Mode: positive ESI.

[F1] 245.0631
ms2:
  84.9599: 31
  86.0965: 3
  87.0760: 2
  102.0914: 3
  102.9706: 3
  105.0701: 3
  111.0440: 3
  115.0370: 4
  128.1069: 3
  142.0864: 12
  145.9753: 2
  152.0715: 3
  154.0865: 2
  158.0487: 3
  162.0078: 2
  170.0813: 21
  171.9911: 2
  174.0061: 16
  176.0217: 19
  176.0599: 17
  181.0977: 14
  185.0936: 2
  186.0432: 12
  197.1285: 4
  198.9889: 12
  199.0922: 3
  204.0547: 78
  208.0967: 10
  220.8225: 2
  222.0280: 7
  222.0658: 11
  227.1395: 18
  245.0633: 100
Unknown. Retention time: 0.8 min.

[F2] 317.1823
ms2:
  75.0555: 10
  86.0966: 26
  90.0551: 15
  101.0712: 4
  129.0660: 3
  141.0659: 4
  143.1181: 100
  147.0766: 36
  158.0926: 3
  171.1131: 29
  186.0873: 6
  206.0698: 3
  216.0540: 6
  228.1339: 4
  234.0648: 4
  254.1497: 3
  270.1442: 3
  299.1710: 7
Ion C13H25N4O5+, likely [M+H]+ of C13H24N4O5; structure open. Estimated probability 0.97. Retention time: 0.8 min.
Peak formulas, by exact mass: 75.0555 C2H7N2O+ | 86.0966 C5H12N+ | 90.0551 C3H8NO2+ | 143.1181 C7H15N2O+ loss of C6H10N2O4 | 147.0766 C5H11N2O3+ loss of C8H14N2O2 | 171.1131 C8H15N2O2+ loss of C5H10N2O3 | 186.0873 C7H12N3O3+ loss of C6H13NO2 | 299.1710 C13H23N4O4+ loss of H2O

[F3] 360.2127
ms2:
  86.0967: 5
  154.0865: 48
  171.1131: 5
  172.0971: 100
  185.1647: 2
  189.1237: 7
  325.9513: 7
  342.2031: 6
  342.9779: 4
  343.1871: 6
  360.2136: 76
Tentative composition C16H30N3O6+. Estimated probability 0.81. Retention time: 1.0 min.
Peak formulas, by exact mass: 86.0967 C5H12N+ | 154.0865 C8H12NO2+ | 171.1131 C8H15N2O2+ loss of C8H15NO4 | 172.0971 C8H14NO3+ loss of C8H16N2O3 | 189.1237 C8H17N2O3+ loss of C8H13NO3 | 342.2031 C16H28N3O5+ loss of H2O | 343.1871 C16H27N2O6+ loss of NH3 | 360.2136 C16H30N3O6+ (precursor)

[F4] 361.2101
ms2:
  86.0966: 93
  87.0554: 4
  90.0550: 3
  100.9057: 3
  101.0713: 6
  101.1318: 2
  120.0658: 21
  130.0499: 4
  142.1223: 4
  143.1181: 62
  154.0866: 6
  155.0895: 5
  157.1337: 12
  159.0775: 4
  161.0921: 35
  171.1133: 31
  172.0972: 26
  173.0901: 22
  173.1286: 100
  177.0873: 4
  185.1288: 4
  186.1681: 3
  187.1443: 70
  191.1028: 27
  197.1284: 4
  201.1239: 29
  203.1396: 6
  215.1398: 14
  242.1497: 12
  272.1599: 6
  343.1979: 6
Ion C15H29N4O6+, likely [M+H]+ of C15H28N4O6; structure open. Estimated probability 0.94. Retention time: 0.8 min.
Peak formulas, by exact mass: 86.0966 C5H12N+ | 101.0713 C4H9N2O+ | 120.0658 C4H10NO3+ | 130.0499 C5H8NO3+ | 142.1223 C8H16NO+ | 143.1181 C7H15N2O+ | 154.0866 C8H12NO2+ | 157.1337 C8H17N2O+ | 159.0775 C6H11N2O3+ | 161.0921 C6H13N2O3+ | 171.1133 C8H15N2O2+ loss of C7H14N2O4 | 172.0972 C8H14NO3+ loss of C7H15N3O3 | 173.1286 C8H17N2O2+ loss of C7H12N2O4 | 185.1288 C9H17N2O2+ loss of C6H12N2O4 | 187.1443 C9H19N2O2+ loss of C6H10N2O4 | 191.1028 C7H15N2O4+ loss of C8H14N2O2 | 201.1239 C9H17N2O3+ loss of C6H12N2O3 | 203.1396 C9H19N2O3+ loss of C6H10N2O3 | 215.1398 C10H19N2O3+ loss of C5H10N2O3 | 242.1497 C11H20N3O3+ loss of C4H9NO3 | 272.1599 C12H22N3O4+ loss of C3H7NO2 | 343.1979 C15H27N4O5+ loss of H2O

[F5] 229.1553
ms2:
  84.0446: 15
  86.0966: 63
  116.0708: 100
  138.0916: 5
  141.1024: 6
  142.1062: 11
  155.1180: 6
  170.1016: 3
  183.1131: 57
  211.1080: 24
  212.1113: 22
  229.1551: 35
Ion C11H21N2O3+, likely [M+H]+ of C11H20N2O3; structure open. Class: Carboxylic acids and derivatives. Estimated probability 0.98. Retention time: 0.9 min.
Peak formulas, by exact mass: 84.0446 C4H6NO+ loss of C7H15NO2 | 86.0966 C5H12N+ loss of C6H9NO3 | 116.0708 C5H10NO2+ loss of C6H11NO | 138.0916 C8H12NO+ loss of C3H9NO2 | 141.1024 C7H13N2O+ loss of C4H8O2 | 155.1180 C8H15N2O+ loss of C3H6O2 | 183.1131 C9H15N2O2+ loss of C2H6O | 229.1551 C11H21N2O3+ (precursor)

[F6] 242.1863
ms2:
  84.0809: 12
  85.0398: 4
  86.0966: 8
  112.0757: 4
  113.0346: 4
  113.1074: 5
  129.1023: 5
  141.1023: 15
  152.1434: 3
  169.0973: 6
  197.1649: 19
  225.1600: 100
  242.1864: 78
The ion is C12H24N3O2+. Estimated probability 0.96. Retention time: 0.7 min.
Peak formulas, by exact mass: 84.0809 C5H10N+ loss of C7H14N2O2 | 85.0398 C3H5N2O+ loss of C9H19NO | 86.0966 C5H12N+ loss of C7H12N2O2 | 112.0757 C6H10NO+ loss of C6H14N2O | 113.0346 C4H5N2O2+ loss of C8H19N | 113.1074 C6H13N2+ loss of C6H11NO2 | 129.1023 C6H13N2O+ loss of C6H11NO | 141.1023 C7H13N2O+ loss of C5H11NO | 169.0973 C8H13N2O2+ loss of C4H11N | 197.1649 C11H21N2O+ loss of CH3NO | 225.1600 C12H21N2O2+ loss of NH3 | 242.1864 C12H24N3O2+ (precursor)

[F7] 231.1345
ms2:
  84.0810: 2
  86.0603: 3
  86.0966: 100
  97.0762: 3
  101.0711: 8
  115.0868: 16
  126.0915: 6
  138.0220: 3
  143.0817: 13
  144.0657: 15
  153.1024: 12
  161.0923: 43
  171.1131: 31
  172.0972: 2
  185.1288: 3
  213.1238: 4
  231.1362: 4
Ion C10H19N2O4+, likely [M+H]+ of C10H18N2O4; structure open. Estimated probability 0.92. Retention time: 0.8 min.
Possible structures for C10H18N2O4 [M+H]+ (probability): CCCC(=O)NC(CCNC(C)=O)C(=O)O (in silico): 19% | CCCC(=O)NCCC(NC(C)=O)C(=O)O (in silico): 3% | something else: 78%
Peak formulas, by exact mass: 86.0966 C5H12N+ loss of C5H7NO4 | 101.0711 C4H9N2O+ loss of C6H10O3 | 115.0868 C5H11N2O+ loss of C5H8O3 | 126.0915 C7H12NO+ loss of C3H7NO3 | 143.0817 C6H11N2O2+ loss of C4H8O2 | 144.0657 C6H10NO3+ loss of C4H9NO | 153.1024 C8H13N2O+ loss of C2H6O3 | 161.0923 C6H13N2O3+ loss of C4H6O | 171.1131 C8H15N2O2+ loss of C2H4O2 | 231.1362 C10H19N2O4+ (precursor)

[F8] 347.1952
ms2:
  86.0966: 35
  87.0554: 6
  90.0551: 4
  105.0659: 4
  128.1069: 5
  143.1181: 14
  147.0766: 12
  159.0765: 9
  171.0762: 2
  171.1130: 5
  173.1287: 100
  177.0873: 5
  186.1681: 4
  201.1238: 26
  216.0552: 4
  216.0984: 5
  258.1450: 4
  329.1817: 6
Ion C14H27N4O6+, likely [M+H]+ of C14H26N4O6; structure open. Class: Polypeptides. Estimated probability 0.98. Retention time: 0.8 min.
Peak formulas, by exact mass: 86.0966 C5H12N+ | 87.0554 C3H7N2O+ | 90.0551 C3H8NO2+ | 128.1069 C7H14NO+ | 143.1181 C7H15N2O+ | 147.0766 C5H11N2O3+ | 159.0765 C6H11N2O3+ loss of C8H16N2O3 | 171.1130 C8H15N2O2+ loss of C6H12N2O4 | 173.1287 C8H17N2O2+ loss of C6H10N2O4 | 177.0873 C6H13N2O4+ loss of C8H14N2O2 | 201.1238 C9H17N2O3+ loss of C5H10N2O3 | 216.0984 C8H14N3O4+ loss of C6H13NO2 | 329.1817 C14H25N4O5+ loss of H2O

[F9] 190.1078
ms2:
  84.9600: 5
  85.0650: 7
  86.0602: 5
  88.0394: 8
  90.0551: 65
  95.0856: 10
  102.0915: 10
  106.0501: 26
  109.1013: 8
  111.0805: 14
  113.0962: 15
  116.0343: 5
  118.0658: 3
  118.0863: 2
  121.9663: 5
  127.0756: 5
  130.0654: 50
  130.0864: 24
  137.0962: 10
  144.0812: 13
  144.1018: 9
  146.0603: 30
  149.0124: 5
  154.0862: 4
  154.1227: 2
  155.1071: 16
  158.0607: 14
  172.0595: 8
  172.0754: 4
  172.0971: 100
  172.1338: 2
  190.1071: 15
The ion is C8H16NO4+. Estimated probability 0.99. Retention time: 0.9 min.
Peak formulas, by exact mass: 85.0650 C5H9O+ loss of C3H7NO3 | 86.0602 C4H8NO+ loss of C4H8O3 | 88.0394 C3H6NO2+ loss of C5H10O2 | 90.0551 C3H8NO2+ loss of C5H8O2 | 95.0856 C7H11+ loss of CH5NO4 | 102.0915 C5H12NO+ loss of C3H4O3 | 106.0501 C3H8NO3+ loss of C5H8O | 111.0805 C7H11O+ loss of CH5NO3 | 113.0962 C7H13O+ loss of CH3NO3 | 116.0343 C4H6NO3+ loss of C4H10O | 127.0756 C7H11O2+ loss of CH5NO2 | 130.0864 C6H12NO2+ loss of C2H4O2 | 144.1018 C7H14NO2+ loss of CH2O2 | 154.0862 C8H12NO2+ loss of 2 H2O | 172.0971 C8H14NO3+ loss of H2O | 190.1071 C8H16NO4+ (precursor)

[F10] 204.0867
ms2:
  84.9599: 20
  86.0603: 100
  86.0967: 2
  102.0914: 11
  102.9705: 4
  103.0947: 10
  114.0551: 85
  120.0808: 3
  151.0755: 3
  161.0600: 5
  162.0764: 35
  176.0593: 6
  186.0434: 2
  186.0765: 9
The ion is C8H14NO5+. Class: Carboxylic acids and derivatives. Estimated probability 1.00. Retention time: 0.9 min.
Peak formulas, by exact mass: 86.0603 C4H8NO+ loss of C4H6O4 | 102.0914 C5H12NO+ loss of C3H2O4 | 114.0551 C5H8NO2+ loss of C3H6O3 | 162.0764 C6H12NO4+ loss of C2H2O | 186.0765 C8H12NO4+ loss of H2O

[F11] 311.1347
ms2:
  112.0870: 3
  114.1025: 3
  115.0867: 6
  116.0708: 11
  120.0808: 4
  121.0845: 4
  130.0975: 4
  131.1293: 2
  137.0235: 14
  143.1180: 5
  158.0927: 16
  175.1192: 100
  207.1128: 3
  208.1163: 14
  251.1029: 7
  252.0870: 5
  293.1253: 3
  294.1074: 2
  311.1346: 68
Ion C13H19N4O5+, likely [M+H]+ of C13H18N4O5; structure open. Estimated probability 0.98. Retention time: 0.9 min.
Peak formulas, by exact mass: 115.0867 C5H11N2O+ loss of C8H8N2O4 | 116.0708 C5H10NO2+ loss of C8H9N3O3 | 120.0808 C8H10N+ loss of C5H9N3O5 | 130.0975 C5H12N3O+ loss of C8H7NO4 | 137.0235 C7H5O3+ loss of C6H14N4O2 | 143.1180 C7H15N2O+ loss of C6H4N2O4 | 158.0927 C6H12N3O2+ loss of C7H7NO3 | 175.1192 C6H15N4O2+ loss of C7H4O3 | 251.1029 C12H15N2O4+ loss of CH4N2O | 252.0870 C12H14NO5+ loss of CH5N3 | 311.1346 C13H19N4O5+ (precursor)

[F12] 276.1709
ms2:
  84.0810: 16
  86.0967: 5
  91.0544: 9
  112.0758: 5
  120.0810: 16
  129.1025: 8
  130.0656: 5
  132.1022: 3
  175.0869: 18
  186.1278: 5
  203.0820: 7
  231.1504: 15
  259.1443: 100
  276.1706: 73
The ion is C15H22N3O2+. Class: Carboxylic acids and derivatives. Estimated probability 1.00. Retention time: 0.8 min.
Possible structures for C15H21N3O2 [M+H]+ (probability): 3-(4-aminobutyl)-6-benzylpiperazine-2,5-dione, NCCCCC1NC(=O)C(Cc2ccccc2)NC1=O: 41% | something else: 59%
Peak formulas, by exact mass: 84.0810 C5H10N+ loss of C10H12N2O2 | 86.0967 C5H12N+ loss of C10H10N2O2 | 91.0544 C7H7+ loss of C8H15N3O2 | 112.0758 C6H10NO+ loss of C9H12N2O | 120.0810 C8H10N+ loss of C7H12N2O2 | 129.1025 C6H13N2O+ loss of C9H9NO | 130.0656 C9H8N+ loss of C6H14N2O2 | 175.0869 C10H11N2O+ loss of C5H11NO | 186.1278 C13H16N+ loss of C2H6N2O2 | 203.0820 C11H11N2O2+ loss of C4H11N | 231.1504 C14H19N2O+ loss of CH3NO | 259.1443 C15H19N2O2+ loss of NH3 | 276.1706 C15H22N3O2+ (precursor)

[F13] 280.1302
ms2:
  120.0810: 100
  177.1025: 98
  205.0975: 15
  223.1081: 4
Ion C13H18N3O4+, likely [M+H]+ of C13H17N3O4; structure open. Class: Carboxylic acids and derivatives. Estimated probability 0.99. Retention time: 1.0 min.
Possible structures for C13H17N3O4 [M+H]+ (probability): Gly-Phe-Gly, NCC(=O)NC(Cc1ccccc1)C(=O)NCC(=O)O: 16% | Gly-Gly-Phe, NCC(=O)NCC(=O)NC(Cc1ccccc1)C(=O)O: 7% | Phe-Gly-Gly, NC(Cc1ccccc1)C(=O)NCC(=O)NCC(=O)O: 6% | something else: 71%
Peak formulas, by exact mass: 120.0810 C8H10N+ loss of C5H8N2O4 | 177.1025 C10H13N2O+ loss of C3H5NO3 | 205.0975 C11H13N2O2+ loss of C2H5NO2

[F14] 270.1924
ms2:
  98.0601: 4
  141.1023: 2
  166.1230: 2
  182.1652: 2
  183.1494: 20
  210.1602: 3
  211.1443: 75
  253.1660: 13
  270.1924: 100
The ion is C12H24N5O2+. Class: Carboxylic acids and derivatives. Estimated probability 1.00. Retention time: 1.0 min.
Peak formulas, by exact mass: 98.0601 C5H8NO+ loss of C7H16N4O | 183.1494 C10H19N2O+ loss of C2H5N3O | 211.1443 C11H19N2O2+ loss of CH5N3 | 253.1660 C12H21N4O2+ loss of NH3 | 270.1924 C12H24N5O2+ (precursor)

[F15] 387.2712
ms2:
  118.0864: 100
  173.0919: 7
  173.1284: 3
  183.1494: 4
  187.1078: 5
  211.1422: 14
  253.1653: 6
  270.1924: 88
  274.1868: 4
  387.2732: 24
Tentative composition C17H35N6O4+. Estimated probability 0.64. Retention time: 0.9 min.
Peak formulas, by exact mass: 118.0864 C5H12NO2+ | 173.0919 C7H13N2O3+ | 187.1078 C8H15N2O3+ | 211.1422 C9H17N5O+• | 253.1653 C12H21N4O2+ loss of C5H14N2O2 | 270.1924 C12H24N5O2+ loss of C5H11NO2 | 387.2732 C17H35N6O4+ (precursor)

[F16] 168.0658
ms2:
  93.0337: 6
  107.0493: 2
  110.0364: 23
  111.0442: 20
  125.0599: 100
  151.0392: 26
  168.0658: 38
The ion is C8H10NO3+. Class: Phenols. Estimated probability 1.00. Retention time: 0.8 min.
Peak formulas, by exact mass: 93.0337 C6H5O+ loss of C2H5NO2 | 110.0364 C6H6O2+• | 111.0442 C6H7O2+ loss of C2H3NO | 125.0599 C7H9O2+ loss of HNCO | 151.0392 C8H7O3+ loss of NH3 | 168.0658 C8H10NO3+ (precursor)

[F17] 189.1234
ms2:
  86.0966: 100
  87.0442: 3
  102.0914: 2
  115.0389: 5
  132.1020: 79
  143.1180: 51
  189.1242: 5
The ion is C8H17N2O3+. Class: Carboxylic acids and derivatives. Estimated probability 1.00. Retention time: 0.7 min.
Peak formulas, by exact mass: 86.0966 C5H12N+ loss of C3H5NO3 | 115.0389 C5H7O3+ loss of C3H10N2 | 132.1020 C6H14NO2+ loss of C2H3NO | 143.1180 C7H15N2O+ loss of CH2O2 | 189.1242 C8H17N2O3+ (precursor)

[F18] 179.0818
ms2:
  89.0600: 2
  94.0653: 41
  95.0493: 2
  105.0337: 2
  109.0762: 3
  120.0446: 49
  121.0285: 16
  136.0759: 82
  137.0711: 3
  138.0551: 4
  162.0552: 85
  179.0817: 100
The ion is C9H11N2O2+. Class: Benzene and substituted derivatives. Estimated probability 1.00. Retention time: 0.9 min.
Peak formulas, by exact mass: 94.0653 C6H8N+ loss of C3H3NO2 | 120.0446 C7H6NO+ loss of C2H5NO | 121.0285 C7H5O2+ loss of C2H6N2 | 136.0759 C8H10NO+ loss of HNCO | 138.0551 C7H8NO2+ loss of C2H3N | 162.0552 C9H8NO2+ loss of NH3 | 179.0817 C9H11N2O2+ (precursor)

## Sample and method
Organism or sample type: Amycolatopsis
MS platform: Q-Exactive
Study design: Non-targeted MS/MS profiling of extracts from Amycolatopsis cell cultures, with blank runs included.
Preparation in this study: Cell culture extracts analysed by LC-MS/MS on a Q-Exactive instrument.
Material: cell culture extract
Method: Q-Exactive LC-MS/MS
Study: Amycolatopsis Extracts
